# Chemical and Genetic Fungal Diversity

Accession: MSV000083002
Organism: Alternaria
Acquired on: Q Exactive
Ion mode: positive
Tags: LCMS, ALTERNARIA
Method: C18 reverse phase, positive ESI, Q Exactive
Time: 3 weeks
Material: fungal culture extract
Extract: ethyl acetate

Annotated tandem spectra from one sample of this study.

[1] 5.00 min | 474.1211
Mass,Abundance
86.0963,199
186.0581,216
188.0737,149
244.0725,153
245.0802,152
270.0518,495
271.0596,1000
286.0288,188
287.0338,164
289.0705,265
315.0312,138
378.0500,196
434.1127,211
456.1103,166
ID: No annotation.

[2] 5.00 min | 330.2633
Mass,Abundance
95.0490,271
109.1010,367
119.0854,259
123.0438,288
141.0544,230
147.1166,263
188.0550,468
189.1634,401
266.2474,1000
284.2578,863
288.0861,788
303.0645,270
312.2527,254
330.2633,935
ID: C18H36NO4+; most likely C18H35NO4 as [M+H]+. No structure assigned.
Peak assignments: 330.2633 C18H36NO4+ (precursor); 312.2527 C18H34NO3+ loss of H2O; 284.2578 C17H34NO2+ loss of CH2O2; 266.2474 C17H32NO+ loss of CH2O2 + H2O; 147.1166 C11H15+ loss of C7H21NO4; 141.0544 C7H9O3+ loss of C11H27NO; 123.0438 C7H7O2+; 119.0854 C9H11+; 109.1010 C8H13+; 95.0490 C6H7O+

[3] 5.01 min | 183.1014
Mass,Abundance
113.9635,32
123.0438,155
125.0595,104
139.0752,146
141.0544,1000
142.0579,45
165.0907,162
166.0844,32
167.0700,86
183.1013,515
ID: C10H15O3+; most likely C10H14O3 as [M+H]+. No structure assigned.
Peak assignments: 183.1013 C10H15O3+ (precursor); 167.0700 C9H11O3+ loss of CH4; 165.0907 C10H13O2+ loss of H2O; 141.0544 C7H9O3+ loss of C3H6; 139.0752 C8H11O2+ loss of C2H4O; 125.0595 C7H9O2+ loss of C3H6O; 123.0438 C7H7O2+ loss of C3H8O

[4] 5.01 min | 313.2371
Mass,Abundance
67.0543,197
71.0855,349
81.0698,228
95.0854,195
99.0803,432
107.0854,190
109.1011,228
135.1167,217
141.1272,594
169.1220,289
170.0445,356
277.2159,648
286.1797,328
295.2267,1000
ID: Level 3: related to FA 18:2;O, with +O (+15.9949 Da). (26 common, 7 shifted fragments) Ion C18H33O4+, neutral C18H32O4. The formula is firmer than the structure.
Peak assignments: 295.2267 C18H31O3+ loss of H2O; 277.2159 C18H29O2+ loss of 2 H2O; 169.1220 C10H17O2+ loss of C8H16O2; 135.1167 C10H15+ loss of C8H18O4; 109.1011 C8H13+; 107.0854 C8H11+; 99.0803 C6H11O+; 95.0854 C7H11+; 81.0698 C6H9+; 71.0855 C5H11+; 67.0543 C5H7+

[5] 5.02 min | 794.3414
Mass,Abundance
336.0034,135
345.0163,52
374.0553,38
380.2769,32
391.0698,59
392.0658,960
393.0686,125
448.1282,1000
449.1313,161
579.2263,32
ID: Unassigned.

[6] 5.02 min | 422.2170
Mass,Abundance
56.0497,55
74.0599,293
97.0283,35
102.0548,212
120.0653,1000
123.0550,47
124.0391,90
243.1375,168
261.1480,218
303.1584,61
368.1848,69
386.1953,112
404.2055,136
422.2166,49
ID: C22H32NO7+; most likely C22H31NO7 as [M+H]+. No structure assigned.
Peak assignments: 422.2166 C22H32NO7+ (precursor); 404.2055 C22H30NO6+ loss of H2O; 386.1953 C22H28NO5+ loss of 2 H2O; 368.1848 C22H26NO4+ loss of 3 H2O; 303.1584 C18H23O4+ loss of C4H9NO3; 261.1480 C16H21O3+ loss of C6H11NO4; 243.1375 C16H19O2+ loss of C6H13NO5; 124.0391 C6H6NO2+; 120.0653 C4H10NO3+; 102.0548 C4H8NO2+; 74.0599 C3H8NO+; 56.0497 C3H6N+

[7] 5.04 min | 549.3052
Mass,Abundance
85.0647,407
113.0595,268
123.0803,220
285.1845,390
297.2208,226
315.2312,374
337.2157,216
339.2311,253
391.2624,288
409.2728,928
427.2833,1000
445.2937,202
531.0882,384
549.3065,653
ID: Tentative composition C30H45O9+.
Peak assignments: 549.3065 C30H45O9+ (precursor); 445.2937 C27H41O5+ loss of C3H4O4; 427.2833 C27H39O4+ loss of C3H6O5; 409.2728 C27H37O3+ loss of C3H8O6; 391.2624 C27H35O2+ loss of C3H10O7; 339.2311 C23H31O2+; 337.2157 C23H29O2+; 315.2312 C21H31O2+; 297.2208 C21H29O+; 285.1845 C19H25O2+; 123.0803 C8H11O+; 113.0595 C6H9O2+; 85.0647 C5H9O+

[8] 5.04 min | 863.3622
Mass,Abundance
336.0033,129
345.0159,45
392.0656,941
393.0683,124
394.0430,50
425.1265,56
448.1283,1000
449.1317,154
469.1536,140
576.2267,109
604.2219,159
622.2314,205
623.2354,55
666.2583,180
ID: Not annotated.

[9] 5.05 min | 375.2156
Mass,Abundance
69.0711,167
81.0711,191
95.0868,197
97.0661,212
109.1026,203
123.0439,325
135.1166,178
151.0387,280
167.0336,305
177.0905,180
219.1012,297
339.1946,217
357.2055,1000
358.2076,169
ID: Composition C22H31O5+; not identified further.
Peak assignments: 357.2055 C22H29O4+ loss of H2O; 339.1946 C22H27O3+ loss of 2 H2O; 219.1012 C13H15O3+ loss of C9H16O2; 177.0905 C11H13O2+ loss of C11H18O3; 167.0336 C8H7O4+; 151.0387 C8H7O3+; 135.1166 C10H15+; 123.0439 C7H7O2+

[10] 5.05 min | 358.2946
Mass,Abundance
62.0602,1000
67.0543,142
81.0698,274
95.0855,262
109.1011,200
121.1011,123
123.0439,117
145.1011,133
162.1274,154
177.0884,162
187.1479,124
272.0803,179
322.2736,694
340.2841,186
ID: Composition C20H40NO4+; not identified further.
Peak assignments: 340.2841 C20H38NO3+ loss of H2O; 322.2736 C20H36NO2+ loss of 2 H2O; 187.1479 C14H19+ loss of C6H21NO4; 162.1274 C11H16N+ loss of C9H24O4; 145.1011 C11H13+; 123.0439 C7H7O2+; 109.1011 C8H13+; 95.0855 C7H11+; 81.0698 C6H9+; 67.0543 C5H7+; 62.0602 C2H8NO+

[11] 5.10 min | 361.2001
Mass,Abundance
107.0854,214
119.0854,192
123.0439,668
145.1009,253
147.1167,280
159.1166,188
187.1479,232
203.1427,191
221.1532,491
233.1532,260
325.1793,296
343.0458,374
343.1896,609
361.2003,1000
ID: Composition C21H29O5+; not identified further. Likely class: Prenol lipids.
Peak assignments: 361.2003 C21H29O5+ (precursor); 343.1896 C21H27O4+ loss of H2O; 325.1793 C21H25O3+ loss of 2 H2O; 233.1532 C15H21O2+ loss of C6H8O3; 221.1532 C14H21O2+ loss of C7H8O3; 203.1427 C14H19O+ loss of C7H10O4; 187.1479 C14H19+ loss of C7H10O5; 159.1166 C12H15+; 147.1167 C11H15+; 145.1009 C11H13+; 123.0439 C7H7O2+; 119.0854 C9H11+; 107.0854 C8H11+

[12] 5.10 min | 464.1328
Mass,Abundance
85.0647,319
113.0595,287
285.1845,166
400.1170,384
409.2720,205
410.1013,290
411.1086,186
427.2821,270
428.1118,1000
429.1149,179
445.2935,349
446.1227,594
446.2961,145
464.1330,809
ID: C25H22NO8+; most likely C25H21NO8 as [M+H]+. No structure assigned.
Peak assignments: 464.1330 C25H22NO8+ (precursor); 446.1227 C25H20NO7+ loss of H2O; 428.1118 C25H18NO6+ loss of 2 H2O; 411.1086 C25H17NO5+•; 410.1013 C25H16NO5+ loss of 3 H2O; 400.1170 C24H18NO5+ loss of CH2O2 + H2O; 113.0595 C6H9O2+; 85.0647 C5H9O+
Ranked candidates for C25H21NO8 [M+H]+: Cc1cc2cc3c(c(O)c2c(=O)[nH]1)-c1c(c(O)c2oc4c(c(=O)c2c1O)C(O)CCC4O)CC3 (in silico), p=5%; COc1c2c(c(O)c3c(=O)c4c(oc13)C(O)CCC4O)-c1c(cc3cc[nH]c(=O)c3c1O)CC2 (in silico), p=5%; other, p=90%

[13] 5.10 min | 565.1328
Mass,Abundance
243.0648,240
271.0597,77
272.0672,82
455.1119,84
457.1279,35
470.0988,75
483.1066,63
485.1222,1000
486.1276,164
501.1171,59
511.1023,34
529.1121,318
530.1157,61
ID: C29H25O12+; most likely C29H24O12 as [M+H]+. No structure assigned.
Peak assignments: 529.1121 C29H21O10+ loss of 2 H2O; 501.1171 C28H21O9+ loss of CH2O2 + H2O; 485.1222 C28H21O8+ loss of CH4O4; 483.1066 C28H19O8+ loss of CH6O4; 455.1119 C27H19O7+ loss of C2H6O5; 271.0597 C15H11O5+; 243.0648 C14H11O4+
Ranked candidates for C29H24O12 [M+H]+: COc1cc(O)c(C(=O)O)c(-c2c(C)cc(O)c(O)c2-c2c(O)c(O)cc(C)c2-c2cc(O)cc(O)c2C(=O)O)c1 (in silico), p=13%; other, p=87%

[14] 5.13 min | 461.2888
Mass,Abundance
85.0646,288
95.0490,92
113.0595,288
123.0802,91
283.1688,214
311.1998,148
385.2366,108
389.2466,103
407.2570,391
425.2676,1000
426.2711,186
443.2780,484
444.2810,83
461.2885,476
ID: Composition C27H41O6+; not identified further. Likely class: Steroids and steroid derivatives.
Peak assignments: 461.2885 C27H41O6+ (precursor); 443.2780 C27H39O5+ loss of H2O; 425.2676 C27H37O4+ loss of 2 H2O; 407.2570 C27H35O3+ loss of 3 H2O; 389.2466 C27H33O2+ loss of H8O4; 385.2366 C24H33O4+ loss of C3H8O2; 311.1998 C21H27O2+ loss of C6H14O4; 283.1688 C19H23O2+ loss of C8H18O4; 123.0802 C8H11O+; 113.0595 C6H9O2+; 95.0490 C6H7O+; 85.0646 C5H9O+

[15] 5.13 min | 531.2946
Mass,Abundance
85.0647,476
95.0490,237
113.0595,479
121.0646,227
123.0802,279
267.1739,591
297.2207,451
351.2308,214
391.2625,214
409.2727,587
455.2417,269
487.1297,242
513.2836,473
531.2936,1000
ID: Composition C30H43O8+; not identified further.
Peak assignments: 531.2936 C30H43O8+ (precursor); 513.2836 C30H41O7+ loss of H2O; 455.2417 C27H35O6+ loss of C3H8O2; 409.2727 C27H37O3+ loss of C3H6O5; 391.2625 C27H35O2+ loss of C3H8O6; 351.2308 C24H31O2+ loss of C6H12O6; 297.2207 C21H29O+; 267.1739 C19H23O+; 123.0802 C8H11O+; 121.0646 C8H9O+; 113.0595 C6H9O2+; 95.0490 C6H7O+; 85.0647 C5H9O+

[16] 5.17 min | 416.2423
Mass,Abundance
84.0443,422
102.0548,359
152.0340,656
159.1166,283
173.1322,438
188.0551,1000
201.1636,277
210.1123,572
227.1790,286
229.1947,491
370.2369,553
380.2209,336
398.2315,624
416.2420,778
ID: C24H34NO5+; most likely C24H33NO5 as [M+H]+. No structure assigned.
Peak assignments: 416.2420 C24H34NO5+ (precursor); 398.2315 C24H32NO4+ loss of H2O; 380.2209 C24H30NO3+ loss of 2 H2O; 370.2369 C23H32NO3+ loss of CH2O2; 229.1947 C17H25+ loss of C7H9NO5; 227.1790 C17H23+ loss of C7H11NO5; 210.1123 C11H16NO3+; 201.1636 C15H21+; 188.0551 C7H10NO5+; 173.1322 C13H17+; 159.1166 C12H15+; 152.0340 C7H6NO3+; 102.0548 C4H8NO2+; 84.0443 C4H6NO+

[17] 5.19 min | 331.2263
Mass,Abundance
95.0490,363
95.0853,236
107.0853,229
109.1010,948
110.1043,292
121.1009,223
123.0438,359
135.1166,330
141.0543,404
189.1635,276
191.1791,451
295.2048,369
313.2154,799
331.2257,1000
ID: Composition C21H31O3+; not identified further. Likely class: Prenol lipids.
Peak assignments: 331.2257 C21H31O3+ (precursor); 313.2154 C21H29O2+ loss of H2O; 295.2048 C21H27O+ loss of 2 H2O; 191.1791 C14H23+ loss of C7H8O3; 189.1635 C14H21+ loss of C7H10O3; 141.0543 C7H9O3+ loss of C14H22; 135.1166 C10H15+ loss of C11H16O3; 123.0438 C7H7O2+; 109.1010 C8H13+; 107.0853 C8H11+; 95.0853 C7H11+; 95.0490 C6H7O+

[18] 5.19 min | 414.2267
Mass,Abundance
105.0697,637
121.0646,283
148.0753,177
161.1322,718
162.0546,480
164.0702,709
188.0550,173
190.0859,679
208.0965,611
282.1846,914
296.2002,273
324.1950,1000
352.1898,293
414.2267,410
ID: C24H32NO5+; most likely C24H31NO5 as [M+H]+. No structure assigned.
Peak assignments: 414.2267 C24H32NO5+ (precursor); 352.1898 C22H26NO3+ loss of C2H6O2; 324.1950 C21H26NO2+ loss of C3H6O3; 296.2002 C20H26NO+ loss of C4H6O4; 282.1846 C19H24NO+ loss of C5H8O4; 208.0965 C11H14NO3+; 190.0859 C11H12NO2+; 188.0550 C7H10NO5+; 164.0702 C9H10NO2+; 162.0546 C9H8NO2+; 161.1322 C12H17+; 148.0753 C9H10NO+; 121.0646 C8H9O+; 105.0697 C8H9+

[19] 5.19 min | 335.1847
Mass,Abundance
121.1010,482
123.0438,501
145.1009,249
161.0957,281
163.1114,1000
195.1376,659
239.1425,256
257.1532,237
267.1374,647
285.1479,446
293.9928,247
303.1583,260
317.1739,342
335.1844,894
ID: Composition C19H27O5+; not identified further.
Peak assignments: 335.1844 C19H27O5+ (precursor); 317.1739 C19H25O4+ loss of H2O; 303.1583 C18H23O4+ loss of CH4O; 285.1479 C18H21O3+ loss of CH6O2; 267.1374 C18H19O2+ loss of CH8O3; 257.1532 C17H21O2+ loss of C2H6O3; 239.1425 C17H19O+ loss of C2H8O4; 195.1376 C12H19O2+ loss of C7H8O3; 163.1114 C11H15O+ loss of C8H12O4; 161.0957 C11H13O+ loss of C8H14O4; 145.1009 C11H13+ loss of C8H14O5; 123.0438 C7H7O2+

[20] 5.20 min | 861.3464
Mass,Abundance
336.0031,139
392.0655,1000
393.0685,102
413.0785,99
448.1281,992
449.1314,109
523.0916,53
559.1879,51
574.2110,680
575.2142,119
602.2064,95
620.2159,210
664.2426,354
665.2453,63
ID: Unknown.

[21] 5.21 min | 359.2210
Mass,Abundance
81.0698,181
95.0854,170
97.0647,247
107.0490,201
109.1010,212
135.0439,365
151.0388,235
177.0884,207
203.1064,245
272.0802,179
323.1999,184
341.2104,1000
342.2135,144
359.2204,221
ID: Composition C22H31O4+; not identified further.
Peak assignments: 359.2204 C22H31O4+ (precursor); 341.2104 C22H29O3+ loss of H2O; 323.1999 C22H27O2+ loss of 2 H2O; 203.1064 C13H15O2+ loss of C9H16O2; 151.0388 C8H7O3+; 135.0439 C8H7O2+; 109.1010 C8H13+; 107.0490 C7H7O+; 97.0647 C6H9O+; 95.0854 C7H11+; 81.0698 C6H9+

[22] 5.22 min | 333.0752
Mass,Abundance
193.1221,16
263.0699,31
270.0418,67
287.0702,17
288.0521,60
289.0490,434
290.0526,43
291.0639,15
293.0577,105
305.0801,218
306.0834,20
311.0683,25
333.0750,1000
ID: Composition C20H13O5+; not identified further.
Peak assignments: 333.0750 C20H13O5+ (precursor); 305.0801 C19H13O4+ loss of CO; 263.0699 C17H11O3+ loss of C3H2O2
Ranked candidates for C20H12O5 [M+H]+: O=C1CCC(O)=c2c1c(O)cc1c3ccc(O)c4c3-c(ccc4=O)c21, p=22%; 1,4,9-trihydroxy-1,2-dihydroperylene-3,10-dione, O=c1ccc2c3c(c4ccc(O)c5c(=O)ccc2c45)C(O)CC(O)=c13, p=20%; Halenaquinone, CC12CCC(=O)c3coc(c31)C(=O)c1cc3c(cc12)C(=O)C=CC3=O, p=7%; other, p=51%

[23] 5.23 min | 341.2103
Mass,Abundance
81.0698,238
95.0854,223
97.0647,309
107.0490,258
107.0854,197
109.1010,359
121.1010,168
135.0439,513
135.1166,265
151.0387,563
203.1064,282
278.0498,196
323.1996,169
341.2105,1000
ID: Composition C22H29O3+; not identified further. May be an in-source fragment of 21.
Peak assignments: 341.2105 C22H29O3+ (precursor); 323.1996 C22H27O2+ loss of H2O; 203.1064 C13H15O2+ loss of C9H14O; 151.0387 C8H7O3+ loss of C14H22; 135.1166 C10H15+; 135.0439 C8H7O2+; 109.1010 C8H13+; 107.0854 C8H11+; 107.0490 C7H7O+; 97.0647 C6H9O+; 95.0854 C7H11+; 81.0698 C6H9+

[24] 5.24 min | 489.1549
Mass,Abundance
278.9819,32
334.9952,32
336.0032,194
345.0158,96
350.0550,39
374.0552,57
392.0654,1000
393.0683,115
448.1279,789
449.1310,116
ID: No confident match or formula.

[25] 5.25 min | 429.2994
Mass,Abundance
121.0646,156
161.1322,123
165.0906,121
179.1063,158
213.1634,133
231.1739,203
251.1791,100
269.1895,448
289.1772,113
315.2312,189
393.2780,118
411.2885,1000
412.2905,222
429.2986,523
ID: Composition C27H41O4+; not identified further.
Peak assignments: 429.2986 C27H41O4+ (precursor); 411.2885 C27H39O3+ loss of H2O; 393.2780 C27H37O2+ loss of 2 H2O; 315.2312 C21H31O2+ loss of C6H10O2; 269.1895 C19H25O+ loss of C8H16O3; 251.1791 C19H23+ loss of C8H18O4; 231.1739 C16H23O+ loss of C11H18O3; 213.1634 C16H21+; 179.1063 C11H15O2+; 165.0906 C10H13O2+; 161.1322 C12H17+; 121.0646 C8H9O+

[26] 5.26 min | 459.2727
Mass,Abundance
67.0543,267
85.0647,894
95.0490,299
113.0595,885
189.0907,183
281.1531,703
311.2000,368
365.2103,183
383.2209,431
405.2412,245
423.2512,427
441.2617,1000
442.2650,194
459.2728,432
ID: Composition C27H39O6+; not identified further.
Peak assignments: 459.2728 C27H39O6+ (precursor); 441.2617 C27H37O5+ loss of H2O; 423.2512 C27H35O4+ loss of 2 H2O; 405.2412 C27H33O3+ loss of 3 H2O; 383.2209 C24H31O4+ loss of C3H8O2; 365.2103 C24H29O3+ loss of C3H10O3; 311.2000 C21H27O2+ loss of C6H12O4; 281.1531 C19H21O2+ loss of C8H18O4; 189.0907 C12H13O2+; 113.0595 C6H9O2+; 95.0490 C6H7O+; 85.0647 C5H9O+; 67.0543 C5H7+

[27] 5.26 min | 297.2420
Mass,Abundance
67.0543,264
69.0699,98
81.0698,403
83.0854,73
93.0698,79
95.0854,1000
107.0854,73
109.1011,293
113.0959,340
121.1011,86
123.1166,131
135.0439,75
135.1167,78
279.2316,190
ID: Composition C18H33O3+; not identified further.
Peak assignments: 279.2316 C18H31O2+ loss of H2O; 135.1167 C10H15+ loss of C8H18O3; 123.1166 C9H15+ loss of C9H18O3; 113.0959 C7H13O+ loss of C11H20O2; 109.1011 C8H13+ loss of C10H20O3; 107.0854 C8H11+ loss of C10H22O3; 95.0854 C7H11+; 93.0698 C7H9+; 83.0854 C6H11+; 81.0698 C6H9+; 69.0699 C5H9+; 67.0543 C5H7+

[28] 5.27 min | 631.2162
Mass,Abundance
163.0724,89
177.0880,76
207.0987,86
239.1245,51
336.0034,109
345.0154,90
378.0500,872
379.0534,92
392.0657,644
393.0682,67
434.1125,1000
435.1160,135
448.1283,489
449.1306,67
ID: Not annotated.

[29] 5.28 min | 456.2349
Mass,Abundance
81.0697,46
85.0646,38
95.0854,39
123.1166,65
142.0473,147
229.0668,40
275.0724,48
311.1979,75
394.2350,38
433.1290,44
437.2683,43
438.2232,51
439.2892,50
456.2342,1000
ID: C24H35NNaO6+; most likely C24H35NO6 as [M+Na]+. No structure assigned.
Peak assignments: 456.2342 C24H35NNaO6+ (precursor); 438.2232 C24H33NNaO5+ loss of H2O; 394.2350 C23H33NNaO3+ loss of CH2O3; 311.1979 C19H28NaO2+ loss of C5H7NO4; 142.0473 C4H9NNaO3+; 123.1166 C9H15+; 95.0854 C7H11+; 85.0646 C5H9O+; 81.0697 C6H9+

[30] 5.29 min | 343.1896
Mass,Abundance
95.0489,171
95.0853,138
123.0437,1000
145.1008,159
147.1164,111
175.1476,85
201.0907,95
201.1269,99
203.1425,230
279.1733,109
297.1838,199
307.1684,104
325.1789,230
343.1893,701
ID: Composition C21H27O4+; not identified further. Likely class: Prenol lipids.
Peak assignments: 343.1893 C21H27O4+ (precursor); 325.1789 C21H25O3+ loss of H2O; 307.1684 C21H23O2+ loss of 2 H2O; 297.1838 C20H25O2+ loss of CH2O2; 279.1733 C20H23O+ loss of CH2O2 + H2O; 203.1425 C14H19O+ loss of C7H8O3; 201.1269 C14H17O+ loss of C7H10O3; 201.0907 C13H13O2+ loss of C8H14O2; 175.1476 C13H19+ loss of C8H8O4; 147.1164 C11H15+ loss of C10H12O4; 145.1008 C11H13+ loss of C10H14O4; 123.0437 C7H7O2+; 95.0853 C7H11+; 95.0489 C6H7O+
